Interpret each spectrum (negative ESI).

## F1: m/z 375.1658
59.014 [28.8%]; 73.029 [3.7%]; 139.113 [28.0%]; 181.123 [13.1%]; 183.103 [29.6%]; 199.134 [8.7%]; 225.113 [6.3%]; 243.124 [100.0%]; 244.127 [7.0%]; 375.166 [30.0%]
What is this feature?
The ion is C17H27O9-. Energy setting: 27.5.
Peak assignments: m/z 59.014 C2H3O2-; m/z 139.113 C9H15O-; m/z 181.123 C11H17O2-; m/z 183.103 C10H15O3-; m/z 199.134 C11H19O3-; m/z 225.113 C12H17O4-; m/z 243.124 C12H19O5-; m/z 375.166 C17H27O9- (precursor)

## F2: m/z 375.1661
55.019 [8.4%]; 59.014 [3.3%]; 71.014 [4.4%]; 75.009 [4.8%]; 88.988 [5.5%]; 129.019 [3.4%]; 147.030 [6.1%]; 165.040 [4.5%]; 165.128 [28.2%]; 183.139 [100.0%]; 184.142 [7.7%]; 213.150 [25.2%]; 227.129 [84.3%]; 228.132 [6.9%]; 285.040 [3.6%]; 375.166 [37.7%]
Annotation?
The ion is C17H27O9-. Energy setting: 27.5.
Peak assignments: m/z 55.019 C3H3O-; m/z 71.014 C3H3O2-; m/z 75.009 C2H3O3-; m/z 88.988 C2HO4-; m/z 147.030 C5H7O5-; m/z 165.040 C5H9O6-; m/z 165.128 C11H17O-; m/z 183.139 C11H19O2-; m/z 213.150 C12H21O3-; m/z 227.129 C12H19O4-; m/z 375.166 C17H27O9- (precursor)

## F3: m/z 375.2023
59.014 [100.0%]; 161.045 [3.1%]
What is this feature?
The ion is C18H31O8-. Energy setting: 27.5.
Peak assignments: m/z 59.014 C2H3O2-

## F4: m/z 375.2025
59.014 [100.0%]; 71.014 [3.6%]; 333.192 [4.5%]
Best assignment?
The ion is C18H31O8-. Energy setting: 27.5.
Peak assignments: m/z 59.014 C2H3O2-; m/z 333.192 C16H29O7- loss of C2H2O

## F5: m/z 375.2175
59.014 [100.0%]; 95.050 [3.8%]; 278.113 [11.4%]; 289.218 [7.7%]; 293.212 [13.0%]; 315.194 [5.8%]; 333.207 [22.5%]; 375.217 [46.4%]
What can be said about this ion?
Ion C22H31O5-, likely [M-H]- of C22H32O5; structure open. Energy setting: 27.5.
Peak assignments: m/z 59.014 C2H3O2-; m/z 289.218 C19H29O2- loss of C3H2O3; m/z 293.212 C18H29O3- loss of C4H2O2; m/z 333.207 C20H29O4- loss of C2H2O; m/z 375.217 C22H31O5- (precursor)
Structure candidates for C22H32O5 [M-H]-, most likely first: 11% CC(=O)OCC(=CC(=O)O)CCC1C(C=O)=CCC2C(C)(C)CCCC12C; 89% none of these

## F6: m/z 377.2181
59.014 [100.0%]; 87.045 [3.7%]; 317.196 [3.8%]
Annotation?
The ion is C18H33O8-. Class: Fatty Acyls. Energy setting: 27.5.
Peak assignments: m/z 59.014 C2H3O2-

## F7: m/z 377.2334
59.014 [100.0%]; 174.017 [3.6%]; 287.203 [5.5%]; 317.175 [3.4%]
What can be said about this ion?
Ion C22H33O5-, likely [M-H]- of C22H34O5; structure open. Energy setting: 27.5.
Peak assignments: m/z 59.014 C2H3O2-; m/z 287.203 C19H27O2- loss of C3H6O3

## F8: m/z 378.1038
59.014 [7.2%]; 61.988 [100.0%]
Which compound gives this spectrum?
Level 4: C14H20NO11-. Energy setting: 27.5.
Peak assignments: m/z 59.014 C2H3O2-

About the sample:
Organism listed for the study: Biancaea decapetala
MS platform: Q Exactive
Project: Reference metabolome of Biancaea decapetala, several tissues, redundant spectra removed
